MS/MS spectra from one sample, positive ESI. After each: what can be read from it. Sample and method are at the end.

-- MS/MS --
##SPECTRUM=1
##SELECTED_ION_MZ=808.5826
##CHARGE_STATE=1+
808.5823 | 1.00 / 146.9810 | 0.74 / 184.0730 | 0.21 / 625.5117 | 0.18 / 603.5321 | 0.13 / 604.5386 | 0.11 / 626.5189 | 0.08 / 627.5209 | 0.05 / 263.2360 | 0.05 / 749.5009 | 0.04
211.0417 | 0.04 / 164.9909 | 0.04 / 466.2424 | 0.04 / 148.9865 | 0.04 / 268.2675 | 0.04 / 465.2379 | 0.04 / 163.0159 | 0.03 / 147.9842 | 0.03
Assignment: Lipid PC 36:2 (C44H84NO8P, [M+Na]+); chains and positions are not fixed. This ion alone may not settle the call. (p = 0.90). Elutes at 653 s.

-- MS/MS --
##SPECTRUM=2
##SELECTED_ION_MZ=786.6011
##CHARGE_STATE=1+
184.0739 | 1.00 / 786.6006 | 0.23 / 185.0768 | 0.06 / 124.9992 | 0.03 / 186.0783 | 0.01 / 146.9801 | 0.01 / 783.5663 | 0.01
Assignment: Lipid: PC 36:2 (C44H84NO8P, [M+H]+). Elutes at 652 s.

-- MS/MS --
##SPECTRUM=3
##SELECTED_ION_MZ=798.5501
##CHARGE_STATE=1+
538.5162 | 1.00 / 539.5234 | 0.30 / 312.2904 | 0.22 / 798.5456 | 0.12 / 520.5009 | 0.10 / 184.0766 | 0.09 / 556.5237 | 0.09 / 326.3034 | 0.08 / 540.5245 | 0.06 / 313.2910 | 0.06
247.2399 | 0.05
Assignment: Fragments: 538.5162 C34H68NO3+, 326.3034 C20H40NO2+, 312.2904 C19H38NO2+. Ion C40H81NO12P+, likely [M+H]+ of C40H80NO12P; structure open. Likely class: Sphingolipids. (p = 0.98). Elutes at 660 s.

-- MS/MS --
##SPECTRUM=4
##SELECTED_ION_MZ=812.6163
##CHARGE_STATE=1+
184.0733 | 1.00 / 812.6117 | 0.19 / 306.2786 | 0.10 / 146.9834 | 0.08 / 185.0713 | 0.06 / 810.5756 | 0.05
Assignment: Fragments: 306.2786 C20H36NO+, 184.0733 C5H15NO4P+, 146.9834 C4H4O4P+. Lipid PC 38:3 (C46H86NO8P, [M+H]+); chains and positions are not fixed. (p = 0.94). Elutes at 641 s.

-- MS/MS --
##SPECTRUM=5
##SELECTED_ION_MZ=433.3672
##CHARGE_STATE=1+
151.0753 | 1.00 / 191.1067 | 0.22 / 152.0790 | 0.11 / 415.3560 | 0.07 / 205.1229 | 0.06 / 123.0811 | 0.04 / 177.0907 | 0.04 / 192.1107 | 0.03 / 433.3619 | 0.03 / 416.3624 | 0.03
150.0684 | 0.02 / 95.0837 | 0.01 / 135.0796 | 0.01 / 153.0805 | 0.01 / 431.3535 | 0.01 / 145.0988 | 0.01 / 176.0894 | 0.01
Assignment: Fragment formulas: 415.3560 C28H47O2+, 205.1229 C13H17O2+, 191.1067 C12H15O2+, 151.0753 C9H11O2+. Ion C28H49O3+, likely [M+H]+ of C28H48O3; structure open. Likely class: Prenol lipids. (p = 0.96). Elutes at 628 s.
Ranked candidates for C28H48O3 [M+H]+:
- 30% 13'-Hydroxy-gamma-tocopherol, Cc1c(O)cc2c(c1C)OC(C)(CCCC(C)CCCC(C)CCCC(C)CO)CC2
- 4% Cc1cc(O)c(C)c2c1OC(C)(CCCC(C)CCCC(C)CCCC(C)CO)CC2 (in silico)
- 66% none of these

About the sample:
Organism or sample type: Homo sapiens
MS platform: maXis
Study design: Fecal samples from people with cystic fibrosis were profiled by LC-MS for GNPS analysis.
Material: feces
Clinical group: cystic fibrosis
Project: CF Fecal study
Tags: cystic fibrosis, fecal
